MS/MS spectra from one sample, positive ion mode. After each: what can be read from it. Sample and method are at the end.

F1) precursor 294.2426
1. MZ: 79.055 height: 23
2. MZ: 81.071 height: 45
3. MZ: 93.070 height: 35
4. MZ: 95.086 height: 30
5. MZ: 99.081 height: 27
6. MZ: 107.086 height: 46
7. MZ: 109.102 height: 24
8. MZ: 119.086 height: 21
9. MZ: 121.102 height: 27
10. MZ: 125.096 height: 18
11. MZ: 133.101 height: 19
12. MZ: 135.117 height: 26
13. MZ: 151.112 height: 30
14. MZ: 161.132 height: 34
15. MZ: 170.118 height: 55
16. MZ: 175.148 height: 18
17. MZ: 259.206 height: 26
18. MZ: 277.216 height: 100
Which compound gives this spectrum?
Ion formula C18H32NO2+; adduct and structure open. Estimated probability 0.93. It comes off at 531 s.
Peak formulas, by exact mass: 79.055 C6H7+; 81.071 C6H9+; 93.070 C7H9+; 95.086 C7H11+; 99.081 C6H11O+; 107.086 C8H11+; 109.102 C8H13+; 119.086 C9H11+; 121.102 C9H13+; 125.096 C8H13O+; 133.101 C10H13+; 135.117 C10H15+; 151.112 C10H15O+; 161.132 C12H17+; 170.118 C9H16NO2+; 175.148 C13H19+; 259.206 C18H27O+ (H2O + NH3 lost); 277.216 C18H29O2+ (NH3 lost)

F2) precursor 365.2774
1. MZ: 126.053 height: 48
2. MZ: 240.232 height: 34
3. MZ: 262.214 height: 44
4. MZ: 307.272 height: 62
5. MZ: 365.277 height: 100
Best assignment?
[M+Na]+ of C19H38N2O3: Lauramidopropyl betaine, CCCCCCCCCCCC(=O)NCCC[N+](C)(C)CC(=O)[O-], or an isomer much like it. Class: Carboxylic acids and derivatives. Estimated probability 0.94. It comes off at 532 s.
Possible structures for C19H38N2O3 [M+Na]+ (probability): Lauramidopropyl betaine, CCCCCCCCCCCC(=O)NCCC[N+](C)(C)CC(=O)[O-] 0.94; not listed 0.06
Peak formulas, by exact mass: 126.053 C4H9NNaO2+; 240.232 C15H30NO+; 262.214 C15H29NNaO+; 307.272 C17H36N2NaO+ (C2H2O2 lost); 365.277 C19H38N2NaO3+ (precursor)

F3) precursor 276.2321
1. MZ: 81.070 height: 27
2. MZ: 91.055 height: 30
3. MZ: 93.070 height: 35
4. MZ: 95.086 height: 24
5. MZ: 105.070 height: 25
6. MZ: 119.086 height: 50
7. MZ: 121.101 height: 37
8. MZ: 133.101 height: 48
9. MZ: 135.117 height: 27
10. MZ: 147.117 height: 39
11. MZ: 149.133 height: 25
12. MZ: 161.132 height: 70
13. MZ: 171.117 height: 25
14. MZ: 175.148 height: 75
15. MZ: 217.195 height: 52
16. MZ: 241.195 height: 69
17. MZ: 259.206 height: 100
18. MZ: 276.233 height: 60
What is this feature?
Ion formula C18H30NO+; adduct and structure open. Estimated probability 0.98. It comes off at 532 s.
Peak formulas, by exact mass: 81.070 C6H9+; 91.055 C7H7+; 93.070 C7H9+; 95.086 C7H11+; 105.070 C8H9+; 119.086 C9H11+; 121.101 C9H13+; 133.101 C10H13+; 135.117 C10H15+; 147.117 C11H15+; 149.133 C11H17+; 161.132 C12H17+; 175.148 C13H19+; 217.195 C16H25+ (C2H5NO lost); 241.195 C18H25+ (H2O + NH3 lost); 259.206 C18H27O+ (NH3 lost); 276.233 C18H30NO+ (precursor)

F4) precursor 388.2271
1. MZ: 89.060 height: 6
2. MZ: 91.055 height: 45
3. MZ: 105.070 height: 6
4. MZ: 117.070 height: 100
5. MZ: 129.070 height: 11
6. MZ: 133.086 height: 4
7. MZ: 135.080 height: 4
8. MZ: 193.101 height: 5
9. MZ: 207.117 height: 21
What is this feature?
Ion formula C26H30NO2+; adduct and structure open. Estimated probability 0.94. It comes off at 533 s.
Peak formulas, by exact mass: 91.055 C7H7+; 105.070 C8H9+; 117.070 C9H9+; 129.070 C10H9+; 193.101 C15H13+; 207.117 C16H15+

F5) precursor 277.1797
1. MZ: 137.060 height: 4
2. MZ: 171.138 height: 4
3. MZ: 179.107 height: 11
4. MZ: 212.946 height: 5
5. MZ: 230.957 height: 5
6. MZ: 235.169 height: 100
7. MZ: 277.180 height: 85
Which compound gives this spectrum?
Ion formula C17H25O3+; adduct and structure open. Estimated probability 0.99. It comes off at 536 s.
Peak formulas, by exact mass: 171.138 C10H19O2+; 179.107 C11H15O2+ (C6H10O lost); 235.169 C15H23O2+ (C2H2O lost); 277.180 C17H25O3+ (precursor)

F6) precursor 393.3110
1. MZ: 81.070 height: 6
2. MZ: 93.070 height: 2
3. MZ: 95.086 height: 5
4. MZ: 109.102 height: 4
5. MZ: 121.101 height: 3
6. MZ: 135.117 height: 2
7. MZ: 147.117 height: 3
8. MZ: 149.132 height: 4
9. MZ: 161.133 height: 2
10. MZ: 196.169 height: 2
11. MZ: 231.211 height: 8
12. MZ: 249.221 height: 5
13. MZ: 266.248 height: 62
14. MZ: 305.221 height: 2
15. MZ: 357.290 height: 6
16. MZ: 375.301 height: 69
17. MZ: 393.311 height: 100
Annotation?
Ion formula C23H41N2O3+; adduct and structure open. Estimated probability 0.94. It comes off at 536 s.
Peak formulas, by exact mass: 81.070 C6H9+; 95.086 C7H11+; 109.102 C8H13+; 121.101 C9H13+; 149.132 C11H17+; 231.211 C17H27+; 249.221 C17H29O+; 266.248 C17H32NO+; 357.290 C23H37N2O+ (2 H2O lost); 375.301 C23H39N2O2+ (H2O lost); 393.311 C23H41N2O3+ (precursor)

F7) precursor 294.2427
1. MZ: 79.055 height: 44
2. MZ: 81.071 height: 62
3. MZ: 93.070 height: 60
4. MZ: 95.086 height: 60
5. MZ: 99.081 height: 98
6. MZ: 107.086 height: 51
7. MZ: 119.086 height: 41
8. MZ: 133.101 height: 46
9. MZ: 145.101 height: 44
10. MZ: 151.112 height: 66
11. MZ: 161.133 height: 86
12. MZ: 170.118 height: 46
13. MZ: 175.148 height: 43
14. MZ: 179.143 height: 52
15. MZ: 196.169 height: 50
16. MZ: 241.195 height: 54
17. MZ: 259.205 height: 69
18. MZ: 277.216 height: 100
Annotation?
Ion formula C18H32NO2+; adduct and structure open. Estimated probability 0.99. It comes off at 537 s.
Peak formulas, by exact mass: 79.055 C6H7+; 81.071 C6H9+; 93.070 C7H9+; 95.086 C7H11+; 99.081 C6H11O+; 107.086 C8H11+; 119.086 C9H11+; 133.101 C10H13+; 145.101 C11H13+; 151.112 C10H15O+; 161.133 C12H17+; 170.118 C9H16NO2+; 175.148 C13H19+; 179.143 C12H19O+; 196.169 C12H22NO+ (C6H10O lost); 241.195 C18H25+ (2 H2O + NH3 lost); 259.205 C18H27O+ (H2O + NH3 lost); 277.216 C18H29O2+ (NH3 lost)

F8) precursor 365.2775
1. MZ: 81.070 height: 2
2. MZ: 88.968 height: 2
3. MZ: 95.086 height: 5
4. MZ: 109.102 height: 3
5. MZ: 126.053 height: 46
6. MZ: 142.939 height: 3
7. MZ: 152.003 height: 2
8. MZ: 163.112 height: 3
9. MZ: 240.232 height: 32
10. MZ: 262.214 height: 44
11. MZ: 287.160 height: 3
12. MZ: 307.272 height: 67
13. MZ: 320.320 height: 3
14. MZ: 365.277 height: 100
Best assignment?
[M+Na]+ of C19H38N2O3: Lauramidopropyl betaine, CCCCCCCCCCCC(=O)NCCC[N+](C)(C)CC(=O)[O-], or an isomer much like it. Class: Carboxylic acids and derivatives. Estimated probability 0.93. It comes off at 538 s.
Possible structures for C19H38N2O3 [M+Na]+ (probability): Lauramidopropyl betaine, CCCCCCCCCCCC(=O)NCCC[N+](C)(C)CC(=O)[O-] 0.93; not listed 0.07
Peak formulas, by exact mass: 95.086 C7H11+; 109.102 C8H13+; 126.053 C4H9NNaO2+; 163.112 C11H15O+; 240.232 C15H30NO+; 262.214 C15H29NNaO+; 307.272 C17H36N2NaO+ (C2H2O2 lost); 365.277 C19H38N2NaO3+ (precursor)

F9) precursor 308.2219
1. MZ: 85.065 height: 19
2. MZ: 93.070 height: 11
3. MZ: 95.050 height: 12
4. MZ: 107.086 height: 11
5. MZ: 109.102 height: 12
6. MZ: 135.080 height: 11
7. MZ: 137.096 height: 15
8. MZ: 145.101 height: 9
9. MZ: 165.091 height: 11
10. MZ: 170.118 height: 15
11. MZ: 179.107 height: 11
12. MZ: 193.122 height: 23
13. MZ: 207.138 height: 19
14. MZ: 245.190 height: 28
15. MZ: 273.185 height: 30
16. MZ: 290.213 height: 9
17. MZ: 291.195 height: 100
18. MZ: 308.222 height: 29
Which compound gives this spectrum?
Ion formula C18H30NO3+; adduct and structure open. Estimated probability 0.99. It comes off at 538 s.
Peak formulas, by exact mass: 85.065 C5H9O+; 93.070 C7H9+; 95.050 C6H7O+; 107.086 C8H11+; 109.102 C8H13+; 135.080 C9H11O+; 137.096 C9H13O+; 145.101 C11H13+; 165.091 C10H13O2+; 170.118 C9H16NO2+; 179.107 C11H15O2+; 193.122 C12H17O2+; 207.138 C13H19O2+; 245.190 C17H25O+ (CH5NO2 lost); 291.195 C18H27O3+ (NH3 lost); 308.222 C18H30NO3+ (precursor)

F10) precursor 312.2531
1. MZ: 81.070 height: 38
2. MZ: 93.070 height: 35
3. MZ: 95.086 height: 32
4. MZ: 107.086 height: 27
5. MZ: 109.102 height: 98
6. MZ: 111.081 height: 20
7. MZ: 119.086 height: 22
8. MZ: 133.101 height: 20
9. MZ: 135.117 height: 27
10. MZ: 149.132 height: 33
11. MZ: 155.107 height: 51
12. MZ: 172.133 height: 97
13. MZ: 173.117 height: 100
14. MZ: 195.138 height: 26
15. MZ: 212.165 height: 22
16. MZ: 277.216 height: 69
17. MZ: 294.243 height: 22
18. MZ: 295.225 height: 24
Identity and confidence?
Ion formula C18H34NO3+; adduct and structure open. Estimated probability 0.99. It comes off at 539 s.
Peak formulas, by exact mass: 81.070 C6H9+; 93.070 C7H9+; 95.086 C7H11+; 107.086 C8H11+; 109.102 C8H13+; 111.081 C7H11O+; 119.086 C9H11+; 133.101 C10H13+; 135.117 C10H15+; 149.132 C11H17+; 155.107 C9H15O2+; 172.133 C9H18NO2+; 173.117 C9H17O3+; 195.138 C12H19O2+; 212.165 C12H22NO2+; 294.243 C18H32NO2+ (H2O lost)

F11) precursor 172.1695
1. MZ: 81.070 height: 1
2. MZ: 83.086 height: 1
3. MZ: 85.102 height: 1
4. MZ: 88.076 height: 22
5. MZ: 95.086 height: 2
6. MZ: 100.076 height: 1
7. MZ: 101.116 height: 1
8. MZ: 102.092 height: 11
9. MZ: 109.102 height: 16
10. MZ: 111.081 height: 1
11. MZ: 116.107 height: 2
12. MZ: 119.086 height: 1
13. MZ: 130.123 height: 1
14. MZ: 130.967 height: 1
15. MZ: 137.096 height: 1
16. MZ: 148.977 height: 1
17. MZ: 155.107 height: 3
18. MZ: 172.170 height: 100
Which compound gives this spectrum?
Likely formula C10H21NO ([M+H]+, ion C10H22NO+). Estimated probability 0.96. It comes off at 541 s.
Possible structures for C10H21NO [M+H]+ (probability): Decanamide, CCCCCCCCCC(N)=O 0.20; not listed 0.80
Peak formulas, by exact mass: 81.070 C6H9+ (C4H13NO lost); 83.086 C6H11+ (C4H11NO lost); 85.102 C6H13+ (C4H9NO lost); 88.076 C4H10NO+ (C6H12 lost); 95.086 C7H11+ (C3H11NO lost); 100.076 C5H10NO+ (C5H12 lost); 102.092 C5H12NO+ (C5H10 lost); 109.102 C8H13+ (C2H9NO lost); 116.107 C6H14NO+ (C4H8 lost); 172.170 C10H22NO+ (precursor)

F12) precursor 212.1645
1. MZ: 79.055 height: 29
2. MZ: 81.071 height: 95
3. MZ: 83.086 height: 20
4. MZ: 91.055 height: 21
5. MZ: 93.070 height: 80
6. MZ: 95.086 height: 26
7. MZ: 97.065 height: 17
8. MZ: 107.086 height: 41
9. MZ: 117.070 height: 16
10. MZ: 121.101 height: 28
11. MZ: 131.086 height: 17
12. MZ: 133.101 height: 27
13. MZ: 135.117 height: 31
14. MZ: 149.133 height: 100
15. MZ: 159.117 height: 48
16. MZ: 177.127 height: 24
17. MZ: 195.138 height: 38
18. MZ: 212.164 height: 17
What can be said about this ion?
Ion formula C12H22NO2+; adduct and structure open. Estimated probability 1.00. May be an in-source fragment of F10. It comes off at 542 s.
Peak formulas, by exact mass: 79.055 C6H7+; 81.071 C6H9+; 83.086 C6H11+; 91.055 C7H7+; 93.070 C7H9+; 95.086 C7H11+; 97.065 C6H9O+; 107.086 C8H11+; 117.070 C9H9+ (C3H13NO2 lost); 121.101 C9H13+ (C3H9NO2 lost); 131.086 C10H11+ (C2H11NO2 lost); 133.101 C10H13+ (C2H9NO2 lost); 135.117 C10H15+ (C2H7NO2 lost); 149.133 C11H17+ (CH5NO2 lost); 159.117 C12H15+ (2 H2O + NH3 lost); 177.127 C12H17O+ (H2O + NH3 lost); 195.138 C12H19O2+ (NH3 lost); 212.164 C12H22NO2+ (precursor)

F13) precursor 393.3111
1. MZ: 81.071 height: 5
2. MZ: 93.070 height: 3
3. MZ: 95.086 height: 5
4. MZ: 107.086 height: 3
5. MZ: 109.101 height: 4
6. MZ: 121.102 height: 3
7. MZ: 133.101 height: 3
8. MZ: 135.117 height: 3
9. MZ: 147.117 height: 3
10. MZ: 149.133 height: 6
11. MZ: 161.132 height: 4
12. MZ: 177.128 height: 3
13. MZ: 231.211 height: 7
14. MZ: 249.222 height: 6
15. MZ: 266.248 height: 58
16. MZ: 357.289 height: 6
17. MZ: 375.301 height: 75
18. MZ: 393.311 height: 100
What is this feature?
Ion formula C23H41N2O3+; adduct and structure open. Estimated probability 0.94. It comes off at 543 s.
Peak formulas, by exact mass: 81.071 C6H9+; 93.070 C7H9+; 95.086 C7H11+; 109.101 C8H13+; 121.102 C9H13+; 133.101 C10H13+; 135.117 C10H15+; 147.117 C11H15+; 149.133 C11H17+; 161.132 C12H17+; 177.128 C12H17O+; 231.211 C17H27+; 249.222 C17H29O+; 266.248 C17H32NO+; 375.301 C23H39N2O2+ (H2O lost); 393.311 C23H41N2O3+ (precursor)

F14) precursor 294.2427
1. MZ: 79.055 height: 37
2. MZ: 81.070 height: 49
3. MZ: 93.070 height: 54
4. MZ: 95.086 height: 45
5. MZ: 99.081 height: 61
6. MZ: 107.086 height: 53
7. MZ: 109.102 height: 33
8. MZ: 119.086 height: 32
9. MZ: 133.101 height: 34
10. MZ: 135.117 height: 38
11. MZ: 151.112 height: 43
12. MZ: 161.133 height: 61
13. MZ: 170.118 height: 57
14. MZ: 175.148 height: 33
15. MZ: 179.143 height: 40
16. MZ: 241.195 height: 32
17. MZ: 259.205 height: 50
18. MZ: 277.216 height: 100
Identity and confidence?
Ion formula C18H32NO2+; adduct and structure open. Estimated probability 0.96. It comes off at 544 s.
Peak formulas, by exact mass: 79.055 C6H7+; 81.070 C6H9+; 93.070 C7H9+; 95.086 C7H11+; 99.081 C6H11O+; 107.086 C8H11+; 109.102 C8H13+; 119.086 C9H11+; 133.101 C10H13+; 135.117 C10H15+; 151.112 C10H15O+; 161.133 C12H17+; 170.118 C9H16NO2+; 175.148 C13H19+; 179.143 C12H19O+; 241.195 C18H25+ (2 H2O + NH3 lost); 259.205 C18H27O+ (H2O + NH3 lost); 277.216 C18H29O2+ (NH3 lost)

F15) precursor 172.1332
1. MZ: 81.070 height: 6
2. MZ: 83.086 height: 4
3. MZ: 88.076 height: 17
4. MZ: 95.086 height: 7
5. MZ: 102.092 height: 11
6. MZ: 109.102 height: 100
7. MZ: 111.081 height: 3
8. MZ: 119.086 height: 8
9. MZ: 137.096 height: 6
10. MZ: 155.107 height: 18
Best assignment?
Ion formula C9H18NO2+; adduct and structure open. Estimated probability 1.00. It comes off at 544 s.
Peak formulas, by exact mass: 81.070 C6H9+ (C3H9NO2 lost); 95.086 C7H11+ (C2H7NO2 lost); 109.102 C8H13+ (CH5NO2 lost); 119.086 C9H11+ (2 H2O + NH3 lost); 137.096 C9H13O+ (H2O + NH3 lost); 155.107 C9H15O2+ (NH3 lost)

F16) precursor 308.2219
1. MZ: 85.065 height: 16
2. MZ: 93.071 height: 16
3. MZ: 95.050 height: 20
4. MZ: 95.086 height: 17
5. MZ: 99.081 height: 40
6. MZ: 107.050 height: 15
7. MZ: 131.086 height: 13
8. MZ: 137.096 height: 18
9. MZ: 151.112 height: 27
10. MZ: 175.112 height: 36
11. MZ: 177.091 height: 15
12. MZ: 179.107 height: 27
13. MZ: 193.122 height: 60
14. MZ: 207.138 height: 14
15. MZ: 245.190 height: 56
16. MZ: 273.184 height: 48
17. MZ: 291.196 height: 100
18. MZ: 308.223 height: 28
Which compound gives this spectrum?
Ion formula C18H30NO3+; adduct and structure open. Estimated probability 0.99. It comes off at 545 s.
Peak formulas, by exact mass: 85.065 C5H9O+; 93.071 C7H9+; 95.050 C6H7O+; 95.086 C7H11+; 99.081 C6H11O+; 107.050 C7H7O+; 131.086 C10H11+; 137.096 C9H13O+; 151.112 C10H15O+; 175.112 C12H15O+; 177.091 C11H13O2+; 179.107 C11H15O2+; 193.122 C12H17O2+; 207.138 C13H19O2+; 245.190 C17H25O+ (CH5NO2 lost); 291.196 C18H27O3+ (NH3 lost); 308.223 C18H30NO3+ (precursor)

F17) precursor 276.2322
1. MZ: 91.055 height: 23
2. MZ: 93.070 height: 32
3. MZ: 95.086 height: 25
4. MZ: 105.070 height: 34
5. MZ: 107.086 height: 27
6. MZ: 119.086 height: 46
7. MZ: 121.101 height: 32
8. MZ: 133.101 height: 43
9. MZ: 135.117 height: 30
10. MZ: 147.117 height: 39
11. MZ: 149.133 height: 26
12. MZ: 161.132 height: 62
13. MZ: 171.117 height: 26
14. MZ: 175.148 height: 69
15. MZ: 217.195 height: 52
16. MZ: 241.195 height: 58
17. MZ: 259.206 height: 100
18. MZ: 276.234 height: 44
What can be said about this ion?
Ion formula C18H30NO+; adduct and structure open. Estimated probability 0.98. It comes off at 547 s.
Peak formulas, by exact mass: 91.055 C7H7+; 93.070 C7H9+; 95.086 C7H11+; 105.070 C8H9+; 107.086 C8H11+; 119.086 C9H11+; 121.101 C9H13+; 133.101 C10H13+; 135.117 C10H15+; 147.117 C11H15+; 149.133 C11H17+; 161.132 C12H17+; 175.148 C13H19+; 217.195 C16H25+ (C2H5NO lost); 241.195 C18H25+ (H2O + NH3 lost); 259.206 C18H27O+ (NH3 lost); 276.234 C18H30NO+ (precursor)

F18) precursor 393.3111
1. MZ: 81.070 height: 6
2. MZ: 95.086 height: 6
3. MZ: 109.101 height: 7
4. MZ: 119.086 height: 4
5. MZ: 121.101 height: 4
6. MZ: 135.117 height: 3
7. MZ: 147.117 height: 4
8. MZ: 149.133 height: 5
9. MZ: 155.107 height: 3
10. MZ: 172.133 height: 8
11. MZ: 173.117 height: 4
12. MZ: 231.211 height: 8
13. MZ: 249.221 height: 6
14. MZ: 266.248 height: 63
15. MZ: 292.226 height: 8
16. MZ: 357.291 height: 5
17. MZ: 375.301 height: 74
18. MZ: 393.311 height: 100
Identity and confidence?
Ion formula C23H41N2O3+; adduct and structure open. Estimated probability 0.94. It comes off at 549 s.
Peak formulas, by exact mass: 81.070 C6H9+; 95.086 C7H11+; 109.101 C8H13+; 119.086 C9H11+; 121.101 C9H13+; 135.117 C10H15+; 147.117 C11H15+; 149.133 C11H17+; 155.107 C9H15O2+; 172.133 C9H18NO2+; 173.117 C9H17O3+; 231.211 C17H27+; 249.221 C17H29O+; 266.248 C17H32NO+; 357.291 C23H37N2O+ (2 H2O lost); 375.301 C23H39N2O2+ (H2O lost); 393.311 C23H41N2O3+ (precursor)

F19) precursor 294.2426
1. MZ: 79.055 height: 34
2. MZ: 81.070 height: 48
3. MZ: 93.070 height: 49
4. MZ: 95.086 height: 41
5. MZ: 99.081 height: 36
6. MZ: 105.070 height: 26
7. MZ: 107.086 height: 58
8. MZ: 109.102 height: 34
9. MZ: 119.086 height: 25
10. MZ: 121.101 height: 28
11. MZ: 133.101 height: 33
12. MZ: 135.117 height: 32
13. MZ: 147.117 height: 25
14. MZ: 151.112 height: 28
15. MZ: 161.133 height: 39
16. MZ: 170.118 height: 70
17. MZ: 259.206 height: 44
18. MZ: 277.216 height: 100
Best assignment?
Ion formula C18H32NO2+; adduct and structure open. Estimated probability 0.93. It comes off at 549 s.
Peak formulas, by exact mass: 79.055 C6H7+; 81.070 C6H9+; 93.070 C7H9+; 95.086 C7H11+; 99.081 C6H11O+; 105.070 C8H9+; 107.086 C8H11+; 109.102 C8H13+; 119.086 C9H11+; 121.101 C9H13+; 133.101 C10H13+; 135.117 C10H15+; 147.117 C11H15+; 151.112 C10H15O+; 161.133 C12H17+; 170.118 C9H16NO2+; 259.206 C18H27O+ (H2O + NH3 lost); 277.216 C18H29O2+ (NH3 lost)

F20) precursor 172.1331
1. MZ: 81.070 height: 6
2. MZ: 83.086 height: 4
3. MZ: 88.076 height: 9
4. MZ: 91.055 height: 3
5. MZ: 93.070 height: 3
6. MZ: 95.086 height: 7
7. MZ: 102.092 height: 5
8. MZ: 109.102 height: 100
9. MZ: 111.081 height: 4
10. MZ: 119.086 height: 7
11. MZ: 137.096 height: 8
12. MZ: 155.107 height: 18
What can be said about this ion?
Ion formula C9H18NO2+; adduct and structure open. Estimated probability 1.00. It comes off at 551 s.
Peak formulas, by exact mass: 81.070 C6H9+ (C3H9NO2 lost); 83.086 C6H11+ (C3H7NO2 lost); 95.086 C7H11+ (C2H7NO2 lost); 109.102 C8H13+ (CH5NO2 lost); 119.086 C9H11+ (2 H2O + NH3 lost); 137.096 C9H13O+ (H2O + NH3 lost); 155.107 C9H15O2+ (NH3 lost)

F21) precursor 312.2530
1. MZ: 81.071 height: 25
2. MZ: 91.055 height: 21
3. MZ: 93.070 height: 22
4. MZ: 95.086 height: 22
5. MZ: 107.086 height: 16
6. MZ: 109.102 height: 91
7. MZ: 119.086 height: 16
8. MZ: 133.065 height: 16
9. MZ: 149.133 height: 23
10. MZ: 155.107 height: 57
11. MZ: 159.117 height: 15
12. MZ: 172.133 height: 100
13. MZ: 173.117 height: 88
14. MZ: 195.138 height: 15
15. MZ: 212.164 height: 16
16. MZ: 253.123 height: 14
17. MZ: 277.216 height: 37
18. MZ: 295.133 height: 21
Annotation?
Ion formula C18H34NO3+; adduct and structure open. Estimated probability 0.99. It comes off at 552 s.
Peak formulas, by exact mass: 81.071 C6H9+; 91.055 C7H7+; 93.070 C7H9+; 95.086 C7H11+; 107.086 C8H11+; 109.102 C8H13+; 119.086 C9H11+; 133.065 C9H9O+; 149.133 C11H17+; 155.107 C9H15O2+; 159.117 C12H15+; 172.133 C9H18NO2+; 173.117 C9H17O3+; 195.138 C12H19O2+; 212.164 C12H22NO2+; 277.216 C18H29O2+ (H2O + NH3 lost)

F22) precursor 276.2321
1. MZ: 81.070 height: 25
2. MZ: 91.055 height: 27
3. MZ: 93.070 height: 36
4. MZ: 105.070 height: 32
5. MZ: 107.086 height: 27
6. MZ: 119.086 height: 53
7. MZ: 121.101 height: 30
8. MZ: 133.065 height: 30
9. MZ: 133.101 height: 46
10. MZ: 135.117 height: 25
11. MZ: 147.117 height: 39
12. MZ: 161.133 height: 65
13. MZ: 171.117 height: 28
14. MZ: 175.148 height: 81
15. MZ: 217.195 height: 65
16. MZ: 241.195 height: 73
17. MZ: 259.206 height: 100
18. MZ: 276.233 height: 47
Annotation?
Ion formula C18H30NO+; adduct and structure open. Estimated probability 0.98. It comes off at 553 s.
Peak formulas, by exact mass: 81.070 C6H9+; 91.055 C7H7+; 93.070 C7H9+; 105.070 C8H9+; 107.086 C8H11+; 119.086 C9H11+; 121.101 C9H13+; 133.065 C9H9O+; 133.101 C10H13+; 135.117 C10H15+; 147.117 C11H15+; 161.133 C12H17+; 175.148 C13H19+; 217.195 C16H25+ (C2H5NO lost); 241.195 C18H25+ (H2O + NH3 lost); 259.206 C18H27O+ (NH3 lost); 276.233 C18H30NO+ (precursor)

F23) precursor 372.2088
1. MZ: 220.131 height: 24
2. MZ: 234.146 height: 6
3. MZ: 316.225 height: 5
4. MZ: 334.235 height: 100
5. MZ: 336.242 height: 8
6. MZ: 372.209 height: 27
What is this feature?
Unassigned. It comes off at 553 s.

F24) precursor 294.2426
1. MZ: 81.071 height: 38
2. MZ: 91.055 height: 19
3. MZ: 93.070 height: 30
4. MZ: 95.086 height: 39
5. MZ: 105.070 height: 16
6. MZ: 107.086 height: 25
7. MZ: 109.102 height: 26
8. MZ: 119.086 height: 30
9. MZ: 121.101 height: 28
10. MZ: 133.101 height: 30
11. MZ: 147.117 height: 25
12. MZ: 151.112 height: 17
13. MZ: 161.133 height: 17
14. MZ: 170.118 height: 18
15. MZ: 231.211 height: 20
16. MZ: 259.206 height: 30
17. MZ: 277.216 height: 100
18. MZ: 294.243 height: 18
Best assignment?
Ion formula C18H32NO2+; adduct and structure open. Estimated probability 0.98. It comes off at 556 s.
Peak formulas, by exact mass: 81.071 C6H9+; 91.055 C7H7+; 93.070 C7H9+; 95.086 C7H11+; 105.070 C8H9+; 107.086 C8H11+; 109.102 C8H13+; 119.086 C9H11+; 121.101 C9H13+; 133.101 C10H13+; 147.117 C11H15+; 151.112 C10H15O+; 161.133 C12H17+; 170.118 C9H16NO2+; 231.211 C17H27+ (CH5NO2 lost); 259.206 C18H27O+ (H2O + NH3 lost); 277.216 C18H29O2+ (NH3 lost); 294.243 C18H32NO2+ (precursor)

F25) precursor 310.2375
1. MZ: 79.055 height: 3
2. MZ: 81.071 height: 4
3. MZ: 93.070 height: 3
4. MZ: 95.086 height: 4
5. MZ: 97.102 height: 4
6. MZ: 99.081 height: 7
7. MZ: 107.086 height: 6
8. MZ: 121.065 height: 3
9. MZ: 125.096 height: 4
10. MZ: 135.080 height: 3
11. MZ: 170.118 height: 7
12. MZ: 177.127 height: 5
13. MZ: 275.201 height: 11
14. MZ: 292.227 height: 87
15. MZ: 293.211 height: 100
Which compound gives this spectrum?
Ion C18H32NO3+; neutral C18H31NO3, RDBE 4; structure open. It comes off at 561 s.
Peak formulas, by exact mass: 81.071 C6H9+; 99.081 C6H11O+; 107.086 C8H11+; 125.096 C8H13O+; 170.118 C9H16NO2+; 177.127 C12H17O+; 275.201 C18H27O2+ (H2O + NH3 lost); 292.227 C18H30NO2+ (H2O lost); 293.211 C18H29O3+ (NH3 lost)

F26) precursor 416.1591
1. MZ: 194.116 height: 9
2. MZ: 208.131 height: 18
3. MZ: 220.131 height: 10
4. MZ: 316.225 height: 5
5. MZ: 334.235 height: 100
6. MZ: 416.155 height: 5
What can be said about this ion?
Unassigned. It comes off at 564 s.

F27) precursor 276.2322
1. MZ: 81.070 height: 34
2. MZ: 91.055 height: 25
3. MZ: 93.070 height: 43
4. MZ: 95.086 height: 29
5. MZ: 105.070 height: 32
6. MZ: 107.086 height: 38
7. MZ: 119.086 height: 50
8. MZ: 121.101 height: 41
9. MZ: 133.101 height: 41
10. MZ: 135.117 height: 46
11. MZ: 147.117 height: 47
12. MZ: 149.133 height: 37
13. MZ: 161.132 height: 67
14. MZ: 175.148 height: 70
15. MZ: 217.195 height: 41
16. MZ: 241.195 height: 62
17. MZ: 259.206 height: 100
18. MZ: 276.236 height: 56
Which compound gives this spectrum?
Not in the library, but it fragments like FA 20:4 amide offset by -28.0313 = -C2H4. So [M+H]+ of C18H29NO. Suggests C2H4 fewer (chain two carbons shorter). The link is tentative. It comes off at 565 s.
Peak formulas, by exact mass: 81.070 C6H9+; 91.055 C7H7+; 93.070 C7H9+; 95.086 C7H11+; 105.070 C8H9+; 107.086 C8H11+; 119.086 C9H11+; 121.101 C9H13+; 133.101 C10H13+; 135.117 C10H15+; 147.117 C11H15+; 149.133 C11H17+; 161.132 C12H17+; 175.148 C13H19+; 217.195 C16H25+ (C2H5NO lost); 241.195 C18H25+ (H2O + NH3 lost); 259.206 C18H27O+ (NH3 lost); 276.236 C18H30NO+ (precursor)

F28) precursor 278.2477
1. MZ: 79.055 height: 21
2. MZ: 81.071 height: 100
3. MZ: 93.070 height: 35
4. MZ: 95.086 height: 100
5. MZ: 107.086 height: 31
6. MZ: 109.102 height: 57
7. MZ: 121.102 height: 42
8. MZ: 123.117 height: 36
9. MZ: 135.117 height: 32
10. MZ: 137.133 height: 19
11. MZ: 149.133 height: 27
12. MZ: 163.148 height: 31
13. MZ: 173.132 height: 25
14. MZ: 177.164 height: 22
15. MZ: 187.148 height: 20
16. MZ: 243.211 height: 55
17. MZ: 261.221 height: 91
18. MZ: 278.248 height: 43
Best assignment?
Ion formula C18H32NO+; adduct and structure open. Estimated probability 0.96. It comes off at 572 s.
Peak formulas, by exact mass: 79.055 C6H7+; 81.071 C6H9+; 93.070 C7H9+; 95.086 C7H11+; 107.086 C8H11+; 109.102 C8H13+; 121.102 C9H13+; 123.117 C9H15+; 135.117 C10H15+; 137.133 C10H17+; 149.133 C11H17+; 163.148 C12H19+; 177.164 C13H21+; 243.211 C18H27+ (H2O + NH3 lost); 261.221 C18H29O+ (NH3 lost); 278.248 C18H32NO+ (precursor)

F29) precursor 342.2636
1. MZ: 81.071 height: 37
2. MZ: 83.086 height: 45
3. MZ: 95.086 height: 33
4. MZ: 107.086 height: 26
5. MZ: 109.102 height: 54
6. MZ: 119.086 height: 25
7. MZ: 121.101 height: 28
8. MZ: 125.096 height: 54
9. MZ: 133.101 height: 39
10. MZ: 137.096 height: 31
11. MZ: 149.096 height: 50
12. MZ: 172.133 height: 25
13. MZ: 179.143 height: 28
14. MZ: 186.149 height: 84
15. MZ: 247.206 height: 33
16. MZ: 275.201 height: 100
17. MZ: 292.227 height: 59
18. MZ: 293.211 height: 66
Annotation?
Ion formula C19H36NO4+; adduct and structure open. Estimated probability 1.00. It comes off at 577 s.
Peak formulas, by exact mass: 81.071 C6H9+; 83.086 C6H11+; 95.086 C7H11+; 107.086 C8H11+; 109.102 C8H13+; 119.086 C9H11+; 121.101 C9H13+; 125.096 C8H13O+; 133.101 C10H13+; 137.096 C9H13O+; 149.096 C10H13O+; 172.133 C9H18NO2+; 179.143 C12H19O+; 186.149 C10H20NO2+; 247.206 C17H27O+ (C2H9NO3 lost); 275.201 C18H27O2+ (CH9NO2 lost); 292.227 C18H30NO2+ (CH6O2 lost)

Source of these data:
Source given for the study: environmental samples
Mass spectrometer: Q Exactive
Preparation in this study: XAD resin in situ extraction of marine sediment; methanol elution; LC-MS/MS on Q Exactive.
Extract: XAD resin in situ extraction
Material: marine sediment
Project: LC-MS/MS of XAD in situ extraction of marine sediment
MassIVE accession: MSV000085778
